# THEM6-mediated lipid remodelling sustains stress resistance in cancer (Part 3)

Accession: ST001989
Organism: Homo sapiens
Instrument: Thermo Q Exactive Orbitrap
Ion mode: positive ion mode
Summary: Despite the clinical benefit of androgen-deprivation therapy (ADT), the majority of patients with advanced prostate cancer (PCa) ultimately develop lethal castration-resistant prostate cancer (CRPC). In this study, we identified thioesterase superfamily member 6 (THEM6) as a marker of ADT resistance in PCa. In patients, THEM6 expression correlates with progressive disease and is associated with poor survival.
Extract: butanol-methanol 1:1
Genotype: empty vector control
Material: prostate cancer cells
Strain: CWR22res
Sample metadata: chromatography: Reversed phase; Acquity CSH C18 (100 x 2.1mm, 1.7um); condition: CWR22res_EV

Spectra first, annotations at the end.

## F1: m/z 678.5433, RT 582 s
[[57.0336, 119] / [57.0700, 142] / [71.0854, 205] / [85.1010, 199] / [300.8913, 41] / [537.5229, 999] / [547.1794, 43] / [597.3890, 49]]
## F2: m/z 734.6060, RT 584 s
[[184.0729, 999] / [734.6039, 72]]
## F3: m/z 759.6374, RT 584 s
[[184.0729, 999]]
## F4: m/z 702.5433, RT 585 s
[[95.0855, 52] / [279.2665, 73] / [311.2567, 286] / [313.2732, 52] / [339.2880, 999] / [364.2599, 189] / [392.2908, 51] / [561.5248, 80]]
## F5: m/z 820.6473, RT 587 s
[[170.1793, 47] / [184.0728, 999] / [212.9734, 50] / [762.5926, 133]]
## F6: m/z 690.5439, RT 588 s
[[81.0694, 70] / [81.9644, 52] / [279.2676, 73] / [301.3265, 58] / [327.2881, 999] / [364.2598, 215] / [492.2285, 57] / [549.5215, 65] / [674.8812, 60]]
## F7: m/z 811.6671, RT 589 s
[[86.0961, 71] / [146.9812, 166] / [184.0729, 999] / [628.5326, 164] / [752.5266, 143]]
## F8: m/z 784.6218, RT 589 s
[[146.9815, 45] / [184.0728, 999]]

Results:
F1 (678.5433): Ion formula C37H77NO7P+; adduct and structure open. Likely class: Glycerophospholipids.
Assigned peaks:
- 537.5229 = C35H69O3+
- 85.1010 = C6H13+
- 71.0854 = C5H11+
- 57.0700 = C4H9+
- 57.0336 = C3H5O+
F2 (734.6060): Ion C41H85NO7P+, likely [M+H]+ of C41H84NO7P; structure open. Likely class: Glycerophospholipids.
Assigned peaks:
- 734.6039 = precursor
- 184.0729 = C5H15NO4P+
F3 (759.6374): [M+H]+ of SM 38:1;O2, C43H87N2O6P.
Assigned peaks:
- 184.0729 = C5H15NO4P+
F4 (702.5433): Ion C39H77NO7P+, likely [M+H]+ of C39H76NO7P; structure open. Likely class: Glycerophospholipids.
Assigned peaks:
- 561.5248 = C37H69O3+
- 392.2908 = C20H43NO4P+
- 364.2599 = C18H39NO4P+
- 339.2880 = C21H39O3+
- 313.2732 = C19H37O3+
- 311.2567 = C19H35O3+
- 279.2665 = C19H35O+
- 95.0855 = C7H11+
F5 (820.6473): Unknown.
F6 (690.5439): Ion C38H77NO7P+, likely [M+H]+ of C38H76NO7P; structure open. Likely class: Glycerophospholipids. (p = 0.98).
Assigned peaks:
- 549.5215 = C36H69O3+
- 364.2598 = C18H39NO4P+
- 327.2881 = C20H39O3+
- 279.2676 = C19H35O+
- 81.0694 = C6H9+
F7 (811.6671): [M+H]+ of SM 42:3;O2, C47H91N2O6P.
Assigned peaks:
- 184.0729 = C5H15NO4P+
- 86.0961 = C5H12N+
F8 (784.6218): Ion C45H87NO7P+, likely [M+H]+ of C45H86NO7P; structure open.
Assigned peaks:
- 184.0728 = C5H15NO4P+
